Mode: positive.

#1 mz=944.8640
- above 15% of base peak: 647.5953 [C42H79O4+],645.5832 [C42H77O4+],601.5198 [C39H69O4+],95.0860 [C7H11+],88.1127,81.0706 [C6H9+]
- below 15%: 648.5966,646.5813 [C41H76NO4+],602.5208,263.2364,135.1171,123.1171 [C9H15+],121.1013 [C9H13+],111.1174,109.1016 [C8H13+],107.0861,97.1018 [C7H13+],93.0704 [C7H9+],91.0547,85.1018 [C6H13+],83.0864 [C6H11+],79.0550 [C6H7+],74.0971,71.0863 [C5H11+],69.0706 [C5H9+],67.0550 [C5H7+]
Result: Ion formula C60H114NO6+; adduct and structure open. Class: Glycerolipids. Retention 819 s.

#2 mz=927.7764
- above 15% of base peak: 927.7753 [precursor],95.0860 [C7H11+],81.0705 [C6H9+],67.0550 [C5H7+]
- below 15%: 629.5510 [C41H73O4+],628.5378,627.5320,606.5569,605.5463 [C41H74K+],603.5359 [C39H71O4+],601.5222 [C39H69O4+],599.5016,135.1173 [C10H15+],121.1015 [C9H13+],119.0861 [C9H11+],109.1018 [C8H13+],107.0860 [C8H11+],105.0706 [C8H9+],97.1017 [C7H13+],93.0704 [C7H9+],91.9364,91.0549 [C7H7+],85.1018 [C6H13+],83.0861 [C6H11+],79.0550 [C6H7+],74.0972,71.0863 [C5H11+],69.0706 [C5H9+]
Result: Best ion formula, uncertain: C57H108KO6+. Retention 825 s.

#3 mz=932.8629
- above 15% of base peak: 635.5964 [C41H79O4+],634.5859,633.5817 [C41H77O4+],631.5653 [C41H75O4+],605.5494 [C39H73O4+],604.5351 [C38H70NO4+],603.5349 [C39H71O4+],575.5048 [C37H67O4+],109.1016 [C8H13+],97.1018 [C7H13+],95.0861 [C7H11+],85.1019 [C6H13+],83.0862 [C6H11+],81.0705 [C6H9+],71.0863 [C5H11+],69.0706 [C5H9+],67.0550 [C5H7+]
- below 15%: 659.5908 [C42H77NO4+•],632.5687,265.2533 [C18H33O+],149.1326 [C11H17+],135.1171 [C10H15+],123.1170 [C9H15+],121.1014 [C9H13+],111.1172 [C8H15+],107.0862 [C8H11+],93.0705 [C7H9+],79.0550 [C6H7+]
Result: triacylglycerol; TG 56:2; C59H110O6; [M+NH4]+. Retention 825 s.

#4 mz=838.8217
- above 15% of base peak: 566.5594,565.5558 [C37H73O3+],537.5246 [C35H69O3+],85.1018 [C6H13+],71.0863 [C5H11+]
- below 15%: 579.5334,551.5035,538.5290,109.1016 [C8H13+],99.1177 [C7H15+],97.1018,95.0861 [C7H11+],83.0861 [C6H11+],81.0706 [C6H9+],69.0705 [C5H9+],67.0551,59.0612
Result: Ion C53H108NO5+, likely [M+NH4]+ of C53H104O5; structure open. Retention 832 s.

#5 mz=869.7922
- above 15% of base peak: 869.7935 [precursor]
- below 15%: 599.5035 [C37H68NaO4+],597.4877,575.5041,573.4884 [C35H66NaO4+],571.4722 [C35H64NaO4+],403.3150,399.3614,367.3359,161.1335 [C12H17+],135.1176 [C10H15+],133.1018 [C10H13+],123.1176 [C9H15+],121.1014 [C9H13+],109.1014 [C8H13+],107.0858 [C8H11+],105.0707 [C8H9+],97.1021 [C7H13+],95.0860 [C7H11+],93.0705 [C7H9+],88.1127,85.1019 [C6H13+],83.0863 [C6H11+],81.0705 [C6H9+],79.0550 [C6H7+],71.0863 [C5H11+],69.0707 [C5H9+],67.0550 [C5H7+]
Result: Best ion formula, uncertain: C55H106NaO5+. Retention 832 s.

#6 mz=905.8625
- above 15% of base peak: 607.5634,606.5536,605.5483 [C39H73O4+],604.5379,603.5350,135.1169 [C10H15+],121.1015 [C9H13+],109.1016 [C8H13+],97.1017 [C7H13+],95.0860 [C7H11+],85.1018 [C6H13+],83.0862 [C6H11+],81.0705 [C6H9+],71.0863 [C5H11+],69.0707 [C5H9+],67.0550 [C5H7+]
- below 15%: 577.5172 [C37H69O4+],265.2523,149.1328 [C11H17+],137.1333,123.1171 [C9H15+],111.1173 [C8H15+],107.0860 [C8H11+],93.0703 [C7H9+],88.1128 [C5H14N+],79.0549 [C6H7+],74.0972
Result: Ion formula C57H113N2O5+; adduct and structure open. This ion alone may not settle the call. Retention 832 s.

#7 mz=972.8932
- above 15% of base peak: 675.6286 [C44H83O4+],673.6137 [C44H81O4+],601.5196 [C39H69O4+],109.1017 [C8H13+],95.0861 [C7H11+],88.1127,83.0863 [C6H11+],81.0706 [C6H9+]
- below 15%: 972.9050 [precursor],955.8604,676.6309,674.6182,602.5227,265.2537 [C18H33O+],263.2369 [C18H31O+],137.1325 [C10H17+],135.1171 [C10H15+],123.1172 [C9H15+],121.1015 [C9H13+],111.1171 [C8H15+],107.0860 [C8H11+],97.1018 [C7H13+],93.0705 [C7H9+],89.1158,85.1019 [C6H13+],79.0550 [C6H7+],71.0863 [C5H11+],69.0707 [C5H9+]
Result: Ion formula C62H118NO6+; adduct and structure open. Class: Glycerolipids. Retention 833 s.

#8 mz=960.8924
- above 15% of base peak: 663.6288 [C43H83O4+],662.6160,661.6129 [C43H81O4+],604.5372,603.5351 [C39H71O4+],575.5050 [C37H67O4+],121.1013 [C9H13+],109.1016 [C8H13+],97.1017 [C7H13+],95.0860 [C7H11+],85.1019 [C6H13+],83.0862 [C6H11+],81.0706 [C6H9+],71.0863 [C5H11+],69.0707 [C5H9+],67.0550 [C5H7+]
- below 15%: 960.8922 [precursor],687.6311 [C45H83O4+],659.5972 [C43H79O4+],265.2523 [C18H33O+],149.1328 [C11H17+],135.1169 [C10H15+],123.1171 [C9H15+],111.1173 [C8H15+],107.0860 [C8H11+],102.1283 [C6H16N+],93.0705 [C7H9+],79.0549 [C6H7+]
Result: Lipid: TG 58:2 (C61H114O6, [M+NH4]+). Only the total of carbons and double bonds is known. Retention 839 s.

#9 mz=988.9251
- above 15% of base peak: 690.6477,689.6443 [C45H85O4+],603.5349 [C39H71O4+],95.0861 [C7H11+],83.0862 [C6H11+],81.0706 [C6H9+],69.0699 [C5H9+]
- below 15%: 988.9264 [precursor],687.6306 [C45H83O4+],661.6116,631.5659 [C41H75O4+],605.5517 [C39H73O4+],604.5379,265.2524 [C18H33O+],149.1328 [C11H17+],135.1170 [C10H15+],123.1171 [C9H15+],121.1015 [C9H13+],111.1173 [C8H15+],109.1016 [C8H13+],107.0861 [C8H11+],102.1283 [C6H16N+],97.1018 [C7H13+],93.0705 [C7H9+],85.1018 [C6H13+],79.0549 [C6H7+],71.0856 [C5H11+]
Result: [M+NH4]+ of TG 60:2, C63H118O6 (rule-based lipid annotation). Only the total of carbons and double bonds is known. Retention 850 s.

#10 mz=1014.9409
- above 15% of base peak: 718.6792,717.6765 [C47H89O4+],715.6603 [C47H87O4+],601.5180 [C39H69O4+],123.1171 [C9H15+],121.1017 [C9H13+],109.1015 [C8H13+],107.0861 [C8H11+],97.1018 [C7H13+],95.0861 [C7H11+],93.0704 [C7H9+],88.1127,83.0862 [C6H11+],81.0706 [C6H9+],79.0550 [C6H7+],71.0863 [C5H11+]
- below 15%: 741.4452,716.6610,649.4570,602.5191,487.5955,263.2378 [C18H31O+],149.1327 [C11H17+],135.1173 [C10H15+],119.0857 [C9H11+],111.1173 [C8H15+],91.0550 [C7H7+],85.1018 [C6H13+]
Result: Ion formula C65H124NO6+; adduct and structure open. Class: Glycerolipids. Retention 854 s.

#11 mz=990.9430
- above 15% of base peak: 717.6758 [C47H89O4+],692.6630,691.6601 [C45H87O4+],690.6501,689.6443 [C45H85O4+],606.5541,605.5507 [C39H73O4+],577.5182 [C37H69O4+],135.1171 [C10H15+],123.1171 [C9H15+],121.1015 [C9H13+],109.1016 [C8H13+],97.1018 [C7H13+],95.0862 [C7H11+],88.1127,85.1019 [C6H13+],83.0863 [C6H11+],81.0706 [C6H9+],71.0864 [C5H11+],69.0706 [C5H9+]
- below 15%: 718.6748 [C46H88NO4+],661.6119 [C43H81O4+],633.5820 [C41H77O4+],265.2531 [C18H33O+],111.1173 [C8H15+],107.0861 [C8H11+],93.0705 [C7H9+],79.0549 [C6H7+]
Result: Ion formula C63H124NO6+; adduct and structure open. Class: Glycerolipids. Retention 863 s.

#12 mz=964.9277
- above 15% of base peak: 692.6617,691.6597 [C45H87O4+],664.6281 [C42H82NO4+],663.6290 [C43H83O4+],607.5667 [C39H75O4+],579.5359 [C37H71O4+],551.5046 [C35H67O4+],109.1018 [C8H13+],97.1016 [C7H13+],95.0861 [C7H11+],88.1127,85.1018 [C6H13+],83.0862 [C6H11+],81.0707 [C6H9+],71.0863 [C5H11+],69.0707 [C5H9+],67.0551 [C5H7+]
- below 15%: 964.9281 [precursor],635.5962 [C41H79O4+],608.5701,580.5369,239.2373 [C16H31O+],151.1482 [C11H19+],137.1325,123.1171 [C9H15+],111.1172 [C8H15+],102.1282,99.1174
Result: Ion formula C61H122NO6+; adduct and structure open. Retention 864 s.

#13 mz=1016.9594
- above 15% of base peak: 718.6783,717.6770 [C47H89O4+],715.6602 [C47H87O4+],603.5345 [C39H71O4+],109.1017 [C8H13+],97.1019 [C7H13+],95.0861 [C7H11+],93.0705 [C7H9+],88.1128,85.1018 [C6H13+],83.0862 [C6H11+],81.0707 [C6H9+],71.0863 [C5H11+]
- below 15%: 720.6922 [C46H90NO4+],719.6830,717.5634,649.4521,647.4554,604.5437 [C39H72O4+•],265.2523 [C18H33O+],135.1173 [C10H15+],123.1172 [C9H15+],121.1014 [C9H13+],111.1172 [C8H15+],107.0860 [C8H11+],102.1285,91.0546 [C7H7+],79.0549 [C6H7+]
Result: Ion formula C65H126NO6+; adduct and structure open. Class: Glycerolipids. Retention 864 s.

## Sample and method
Sample origin: Homo sapiens
Material: plasma
Extract: chloroform/methanol (2:1)
Title: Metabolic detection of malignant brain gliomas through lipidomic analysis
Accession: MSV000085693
